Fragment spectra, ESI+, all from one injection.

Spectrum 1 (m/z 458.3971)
441.3701  1000 <C30H49O2+>, 423.3598  734 <C30H47O+>, 411.3591  372 <C29H47O+>, 442.3730  233
458.3981  153 <precursor>, 424.3626  153, 405.3497  145 <C30H45+>, 440.3594  106
412.3619  91, 245.2236  86 <C18H29+>, 393.3523  76 <C29H45+>, 109.1007  64 <C8H13+>
205.1932  62 <C15H25+>, 217.1922  57 <C16H25+>, 423.4102  57, 203.1783  55
205.1557  53, 191.1806  52
Assignment: Likely formula C30H48O2 ([M+NH4]+, ion C30H52NO2+). It comes off at 14.9 min.

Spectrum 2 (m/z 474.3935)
457.3640  1000 <C30H49O3+>, 439.3542  585 <C30H47O2+>, 317.2451  433 <C21H33O2+>, 474.3932  316 <precursor>
458.3698  271, 205.1929  157 <C15H25+>, 440.3640  120, 421.3444  120 <C30H45O+>
438.3830  115, 221.1527  108 <C14H21O2+>, 203.1763  97, 456.3528  96
123.1178  95, 219.2086  92 <C16H27+>, 191.1819  85, 109.1017  82 <C8H13+>
273.2546  69 <C20H33+>, 121.1005  63
Assignment: Likely formula C30H48O3 ([M+NH4]+, ion C30H52NO3+). It comes off at 14.9 min.

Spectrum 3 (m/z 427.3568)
427.3559  1000 <precursor>, 231.2095  612 <C17H27+>, 137.1319  287 <C10H17+>, 409.3434  143 <C29H45O+>
245.2260  137 <C18H29+>, 197.1530  128 <C12H21O2+>, 121.1014  85, 232.2141  83
179.1421  82 <C12H19O+>, 205.1946  82 <C15H25+>, 275.1971  78 <C18H27O2+>, 161.1313  40
177.1626  38 <C13H21+>, 410.3487  38, 95.0860  36 <C7H11+>, 151.1476  33 <C11H19+>
109.1019  31 <C8H13+>, 263.2003  30 <C17H27O2+>
Assignment: The ion is C29H47O2+. It comes off at 14.9 min.

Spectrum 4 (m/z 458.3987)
441.3714  1000 <C30H49O2+>, 423.3604  641 <C30H47O+>, 411.3601  359 <C29H47O+>, 442.3744  233
458.3979  175 <precursor>, 424.3628  133, 405.3483  129 <C30H45+>, 393.3469  89 <C29H45+>
412.3651  76, 205.1942  68 <C15H25+>, 440.3570  59, 231.2105  44 <C17H27+>
95.0855  40 <C7H11+>, 191.1774  35, 406.3535  33, 109.1015  32
149.1325  30, 203.1760  30
Assignment: The ion is C30H52NO2+. It comes off at 14.9 min.

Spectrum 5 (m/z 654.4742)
407.3655  1000 <C30H47+>, 179.0699  374 <C10H11O3+>, 441.3698  365 <C30H49O2+>, 203.1781  304
325.2877  273 <C24H37+>, 163.1470  241, 603.4363  222, 189.1633  214
408.3668  192, 201.1633  176 <C15H21+>, 109.1009  169 <C8H13+>, 95.0850  142 <C7H11+>
187.1477  142 <C14H19+>, 219.2102  141 <C16H27+>, 149.1323  139, 147.1161  131 <C11H15+>
161.1316  128, 135.1169  120
Assignment: Likely formula C40H60O6 ([M+NH4]+, ion C40H64NO6+). It comes off at 14.9 min.

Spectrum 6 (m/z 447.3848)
411.3603  1000 <C29H47O+>, 393.3492  500 <C29H45+>, 429.3682  370 <C29H49O2+>, 412.3617  287
430.3707  128, 394.3527  112, 383.3662  96 <C28H47+>, 447.3819  53 <precursor>
159.1144  49, 157.1002  47 <C12H13+>, 173.1326  43 <C13H17+>, 137.1342  42
253.1980  41, 232.2121  40, 147.1156  38 <C11H15+>, 175.1102  35 <C12H15O+>
171.1159  34 <C13H15+>, 431.3777  34
Assignment: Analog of cholestan-6-oxo-3,5-diol (LMST01010126) (CC(C)CCCC(C)C1CCC2C3CC(=O)C4(O)CC(O)CCC4(C)C3CCC12C); mass difference +28.0313, +C2H4. That gives C29H50O3 ([M+H]+). The scaffold is a hypothesis. It comes off at 15.0 min.

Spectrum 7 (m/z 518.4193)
441.3697  1000 <C30H49O2+>, 483.3798  783 <C32H51O3+>, 423.3603  249 <C30H47O+>, 467.3831  237
191.1781  226, 203.1781  192, 466.3718  176 <C31H48NO2+>, 137.1322  166 <C10H17+>
442.3735  163, 189.1642  155, 205.1927  154 <C15H25+>, 161.1335  131
217.1937  130 <C16H25+>, 109.1015  128 <C8H13+>, 149.1316  126, 484.3843  115
163.1473  108, 95.0854  97 <C7H11+>
Assignment: Likely formula C32H52O4 ([M+NH4]+, ion C32H56NO4+). It comes off at 15.0 min.

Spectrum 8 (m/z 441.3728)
441.3714  1000 <precursor>, 423.3608  887 <C30H47O+>, 405.3493  292 <C30H45+>, 424.3629  214
205.1941  211 <C15H25+>, 109.1007  129 <C8H13+>, 203.1788  127, 191.1785  99
219.1729  88 <C15H23O+>, 193.1581  86 <C13H21O+>, 201.1633  84 <C15H21+>, 205.1580  80 <C14H21O+>
219.2092  80 <C16H27+>, 149.0960  71 <C10H13O+>, 406.3543  69, 95.0847  69 <C7H11+>
217.1946  63 <C16H25+>, 123.1169  61
Assignment: The ion is C30H49O2+. It comes off at 15.0 min.

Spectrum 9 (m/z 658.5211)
313.2715  1000 <C19H37O3+>, 467.3716  759 <C28H51O5+>, 241.1422  705 <C13H21O4+>, 479.3713  383
441.3710  176, 121.1000  150, 468.3768  149, 95.0850  139 <C7H11+>
109.1009  129 <C8H13+>, 314.2758  128, 167.1055  121 <C10H15O2+>, 275.2010  111 <C18H27O2+>
239.1642  106 <C14H23O3+>, 239.2350  99 <C16H31O+>, 203.1770  93, 255.1583  91 <C14H23O4+>
147.1165  90 <C11H15+>, 183.1012  89 <C10H15O3+>
Assignment: Likely formula C37H68O8 ([M+NH4]+, ion C37H72NO8+). It comes off at 15.0 min.

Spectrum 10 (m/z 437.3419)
437.3410  1000 <precursor>, 205.1941  233 <C15H25+>, 349.2876  227 <C26H37+>, 419.3288  99 <C30H43O+>
350.2912  49, 199.1471  47 <C15H19+>, 137.1322  30 <C10H17+>, 206.1977  26
420.3338  21, 211.1470  21 <C16H19+>, 197.1312  19 <C15H17+>, 269.1892  16 <C19H25O+>
281.1888  14 <C20H25O+>, 95.0847  12 <C7H11+>, 267.1735  10 <C19H23O+>, 149.1322  10
121.0997  9, 195.1152  8
Assignment: Best ion formula, uncertain: C30H45O2+. It comes off at 15.1 min.

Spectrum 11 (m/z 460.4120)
442.3750  1000, 443.3826  938 <C30H51O2+>, 425.3731  567 <C30H49O+>, 219.2090  330 <C16H27+>
460.4107  272 <precursor>, 424.3657  243, 205.1950  190 <C15H25+>, 407.3632  187 <C30H47+>
426.3800  163, 444.3839  161, 109.1009  128 <C8H13+>, 207.1739  108 <C14H23O+>
205.1575  106 <C14H21O+>, 191.1767  101, 217.1947  96 <C16H25+>, 163.1487  89
167.1052  88 <C10H15O2+>, 383.3306  83 <C27H43O+>
Assignment: Likely formula C30H50O2 ([M+NH4]+, ion C30H54NO2+). It comes off at 15.1 min.

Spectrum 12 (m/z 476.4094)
476.4083  1000 <precursor>, 459.3813  532 <C30H51O3+>, 409.3440  192 <C29H45O+>, 441.3703  137 <C30H49O2+>
427.3556  110 <C29H47O2+>, 460.3833  101, 207.1721  49 <C14H23O+>, 189.1623  42
410.3462  38, 442.3748  37, 221.1901  31 <C15H25O+>, 428.3569  29
203.1775  26, 163.1484  24, 251.2005  24 <C16H27O2+>, 239.2006  23 <C15H27O2+>
177.1650  21, 205.1950  20
Assignment: The ion is C30H54NO3+. It comes off at 15.1 min.

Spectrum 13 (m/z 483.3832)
483.3827  1000 <precursor>, 423.3608  203 <C30H47O+>, 191.1786  137, 229.1935  74 <C17H25+>
215.1794  67 <C16H23+>, 189.1626  55, 424.3638  52, 135.1173  52
405.3504  49 <C30H45+>, 167.1421  47, 203.1772  45, 175.1475  43 <C13H19+>
133.1013  43 <C10H13+>, 465.3659  42, 95.0860  40 <C7H11+>, 109.1016  39 <C8H13+>
161.1349  39, 201.1616  38 <C15H21+>
Assignment: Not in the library, but it fragments like methyl betulonate (C=C(C)C1CCC2(C(=O)OC)CCC3(C)C(CCC4C5(C)CCC(=O)C(C)(C)C5CCC43C)C12) offset by +14.0157 = +CH2. Ion C32H51O3+, neutral C32H50O3. The scaffold is a hypothesis. It comes off at 15.1 min.

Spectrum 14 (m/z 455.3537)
437.3398  1000 <C30H45O2+>, 455.3494  794 <precursor>, 439.3541  711, 438.3437  616
205.1940  323 <C15H25+>, 421.3441  261, 349.2878  134 <C26H37+>, 201.1633  97 <C15H21+>
419.3286  92 <C30H43O+>, 109.0999  91 <C8H13+>, 191.1788  81, 135.1161  73
350.2897  69, 175.1495  69 <C13H19+>, 137.1296  68, 147.1167  65 <C11H15+>
395.3309  64 <C28H43O+>, 145.1016  60 <C11H13+>
Assignment: The ion is C30H47O3+. It comes off at 15.1 min.

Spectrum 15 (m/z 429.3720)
412.3667  1000, 397.3420  620 <C28H45O+>, 429.3700  510 <precursor>, 411.3664  388
413.3401  339 <C28H45O2+>, 394.3577  312, 413.3722  220, 95.0846  165 <C7H11+>
245.2238  156 <C18H29+>, 398.3474  152, 384.3404  144, 135.1163  130
109.1000  129 <C8H13+>, 121.0998  127, 393.3469  119 <C29H45+>, 177.1643  107 <C13H21+>
149.1296  104, 271.2065  103 <C19H27O+>
Assignment: Likely formula C29H48O2 ([M+H]+, ion C29H49O2+). It comes off at 15.1 min.

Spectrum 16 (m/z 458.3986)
441.3711  1000 <C30H49O2+>, 423.3602  322 <C30H47O+>, 245.2243  302 <C18H29+>, 442.3741  217
231.2086  185 <C17H27+>, 205.1941  172 <C15H25+>, 203.1774  127, 191.1788  119
217.1930  113 <C16H25+>, 121.1012  109, 299.2711  83 <C22H35+>, 109.1005  83 <C8H13+>
223.1666  76 <C14H23O2+>, 458.3974  75 <precursor>, 424.3641  65, 143.1058  58 <C8H15O2+>
235.1675  53 <C15H23O2+>, 219.2101  51 <C16H27+>
Assignment: The ion is C30H52NO2+. It comes off at 15.2 min.

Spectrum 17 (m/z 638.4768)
407.3652  1000 <C30H47+>, 441.3729  358 <C30H49O2+>, 421.3448  347 <C30H45O+>, 203.1781  333
109.1011  319 <C8H13+>, 325.2840  239, 577.4510  208, 217.1927  167 <C16H25+>
578.4554  153 <C38H60NO3+>, 135.1167  148, 403.3339  146 <C30H43+>, 187.1493  143 <C14H19+>
215.1763  141, 133.1012  140 <C10H13+>, 121.1009  133, 147.1164  129 <C11H15+>
177.1638  128 <C13H21+>, 179.0713  127 <C10H11O3+>
Assignment: The ion is C40H64NO5+. It comes off at 15.2 min.

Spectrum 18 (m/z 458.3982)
441.3710  1000 <C30H49O2+>, 423.3611  544 <C30H47O+>, 245.2253  272 <C18H29+>, 442.3715  185
231.2090  143 <C17H27+>, 458.3920  140, 424.3649  127, 205.1933  113 <C15H25+>
217.1935  107 <C16H25+>, 203.1771  100, 121.1005  72, 405.3479  71 <C30H45+>
109.1019  69 <C8H13+>, 191.1772  64, 289.2153  56 <C19H29O2+>, 211.1688  44 <C13H23O2+>
223.1673  43 <C14H23O2+>, 193.1572  39
Assignment: The ion is C30H52NO2+. It comes off at 15.2 min.

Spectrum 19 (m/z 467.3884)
467.3877  1000 <precursor>, 407.3654  612 <C30H47+>, 269.2245  472 <C20H29+>, 329.2465  387 <C22H33O2+>
217.1935  317 <C16H25+>, 203.1784  234, 189.1622  177, 137.1315  168 <C10H17+>
191.1792  168, 408.3662  163, 229.1925  154 <C17H25+>, 297.2523  149
255.2114  146 <C19H27+>, 147.1156  141 <C11H15+>, 357.2781  136 <C24H37O2+>, 283.2403  130 <C21H31+>
161.1311  112, 149.1345  111
Assignment: The ion is C32H51O2+. It comes off at 15.2 min.

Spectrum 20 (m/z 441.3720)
441.3703  1000 <precursor>, 423.3609  378 <C30H47O+>, 191.1786  193, 203.1778  185
299.2717  158 <C22H35+>, 424.3675  131, 205.1953  129 <C15H25+>, 135.1170  121
121.1008  113, 405.3604  108, 217.1952  106 <C16H25+>, 161.1313  102
95.0846  93 <C7H11+>, 149.1310  93, 407.3662  93, 109.1004  92 <C8H13+>
325.2895  91 <C24H37+>, 107.0845  88 <C8H11+>
Assignment: The ion is C30H49O2+. It comes off at 15.3 min.

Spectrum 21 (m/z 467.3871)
467.3854  1000 <precursor>, 407.3678  653 <C30H47+>, 269.2255  261 <C20H29+>, 229.1929  258 <C17H25+>
329.2464  247 <C22H33O2+>, 289.2146  245 <C19H29O2+>, 217.1936  174 <C16H25+>, 283.2376  166
301.2133  164 <C20H29O2+>, 123.1152  147, 189.1639  147, 137.1329  141 <C10H17+>
408.3661  141, 161.1321  138, 241.1950  135 <C18H25+>, 203.1793  134
191.1796  133, 135.1190  123
Assignment: The ion is C32H51O2+. It comes off at 15.3 min.

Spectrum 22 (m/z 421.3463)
421.3450  1000 <precursor>, 109.0999  111 <C8H13+>, 403.3355  76 <C30H43+>, 147.1156  41 <C11H15+>
217.1939  39 <C16H25+>, 203.1436  35 <C14H19O+>, 149.1304  29, 121.1018  26
175.1476  24 <C13H19+>, 404.3348  24, 95.0847  23 <C7H11+>, 135.1177  23
365.2878  23, 137.1343  22, 255.2079  22 <C19H27+>, 191.1794  21
161.1330  20, 205.1600  20 <C14H21O+>
Assignment: The ion is C30H45O+. It comes off at 15.3 min.

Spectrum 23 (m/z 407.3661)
407.3645  1000 <precursor>, 203.1784  278, 229.1936  204 <C17H25+>, 217.1956  128 <C16H25+>
109.0994  124 <C8H13+>, 149.1311  123, 177.1631  122 <C13H21+>, 163.1474  112
191.1789  106, 161.1306  98, 135.1161  81, 175.1472  81 <C13H19+>
201.1633  77 <C15H21+>, 187.1465  73 <C14H19+>, 205.1944  72 <C15H25+>, 189.1625  70
245.2244  66 <C18H29+>, 159.1174  62 <C12H15+>
Assignment: The ion is C30H47+. It comes off at 15.3 min.
Chance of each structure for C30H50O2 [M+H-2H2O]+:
Betulin, C=C(C)C1CCC2(CO)CCC3(C)C(CCC4C5(C)CCC(O)C(C)(C)C5CCC43C)C12 0.13
something else 0.87

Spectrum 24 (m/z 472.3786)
455.3502  1000 <C30H47O3+>, 472.3807  442 <precursor>, 456.3531  187, 205.1920  75
437.3392  74 <C30H45O2+>, 137.1333  64 <C10H17+>, 95.0844  55 <C7H11+>, 427.3514  53 <C29H47O2+>
203.1774  48, 397.3077  42 <C27H41O2+>, 409.3438  41 <C29H45O+>, 411.3187  40
437.3837  39, 219.2086  34, 391.3270  33, 191.1784  33
123.1164  32, 439.3507  30
Assignment: The ion is C30H50NO3+. It comes off at 15.3 min.

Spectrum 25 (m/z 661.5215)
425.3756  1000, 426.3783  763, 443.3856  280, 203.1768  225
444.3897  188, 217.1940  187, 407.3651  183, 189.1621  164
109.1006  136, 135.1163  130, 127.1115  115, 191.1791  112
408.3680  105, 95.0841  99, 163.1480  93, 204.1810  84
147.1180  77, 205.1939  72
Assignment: No annotation. It comes off at 15.3 min.

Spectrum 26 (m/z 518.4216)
483.3825  1000 <C32H51O3+>, 467.3873  911, 441.3709  577 <C30H49O2+>, 289.2148  356 <C19H29O2+>
229.1944  239 <C17H25+>, 301.2139  199 <C20H29O2+>, 484.3844  195, 468.3905  179
407.3647  175 <C30H47+>, 241.1932  127 <C18H25+>, 442.3742  112, 191.1779  78
283.2400  64 <C21H31+>, 109.1009  64 <C8H13+>, 203.1782  60, 123.1166  59
315.2296  57 <C21H31O2+>, 365.3191  56
Assignment: Likely formula C32H52O4 ([M+NH4]+, ion C32H56NO4+). It comes off at 15.3 min.

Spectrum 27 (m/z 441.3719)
441.3696  1000 <precursor>, 423.3600  410 <C30H47O+>, 203.1781  181, 205.1947  175 <C15H25+>
191.1791  155, 109.1014  144 <C8H13+>, 135.1154  113, 325.2884  111 <C24H37+>
424.3669  109, 149.1312  106, 407.3644  100, 217.1927  90 <C16H25+>
95.0848  88 <C7H11+>, 161.1307  84, 189.1634  84, 121.1009  83
405.3627  80, 147.1158  76 <C11H15+>
Assignment: The ion is C30H49O2+. Co-elutes with scan 26, which gives this ion as a fragment: possibly formed in the source. It comes off at 15.3 min.

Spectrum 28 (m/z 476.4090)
441.3708  1000 <C30H49O2+>, 423.3603  505 <C30H47O+>, 442.3745  200, 424.3639  113
459.3817  90 <C30H51O3+>, 205.1567  62 <C14H21O+>, 476.4075  43 <precursor>, 219.2096  35
399.3618  34, 159.1168  31, 311.2342  30, 247.2397  29
187.1475  28, 193.1954  28, 405.3492  27, 207.2096  26
95.0852  23, 177.1265  23
Assignment: Likely formula C30H50O3 ([M+NH4]+, ion C30H54NO3+). It comes off at 15.4 min.

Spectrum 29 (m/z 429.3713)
429.3702  1000 <precursor>, 205.1949  103 <C15H25+>, 411.3574  97 <C29H47O+>, 413.3447  82 <C28H45O2+>
273.2537  81, 149.1306  72, 191.1783  62, 109.1006  58 <C8H13+>
123.1167  57, 163.1471  44, 95.0862  42 <C7H11+>, 177.1651  42 <C13H21+>
121.0974  35, 167.1050  35 <C10H15O2+>, 137.1299  35, 151.1535  33
175.1476  32 <C13H19+>, 219.2134  32
Assignment: Likely formula C29H48O2 ([M+H]+, ion C29H49O2+). It comes off at 15.4 min.
Chance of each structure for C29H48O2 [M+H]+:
CC1OC(=O)CC2C1(C)CCC1C2(C)CCC2(C)C3CC(C)(C)CCC3(C)CCC12C 0.05
C=C(C)C1CCC2(C)C(CC=C3C(C(C)CC)C(C)(C)CCC32C)C1(C)CCC(=O)O 0.04
CC1CCC2(C)CCC3(C)C4CCC5(C)C(C)OC(=O)CCC5C4(C)CCC3(C)C2C1 (in silico) 0.04
CC1CCC2(C)C(CCC3(C)C2CCC2C4C(C(=O)O)CCC4(C)CCC23C)C1(C)C 0.04
something else 0.83

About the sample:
Source given for the study: eudicotyledons
Instrument: Maxis II q-TOF
Preparation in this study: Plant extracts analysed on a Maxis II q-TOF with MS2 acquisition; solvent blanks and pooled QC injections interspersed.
Study: Various plant parts
MassIVE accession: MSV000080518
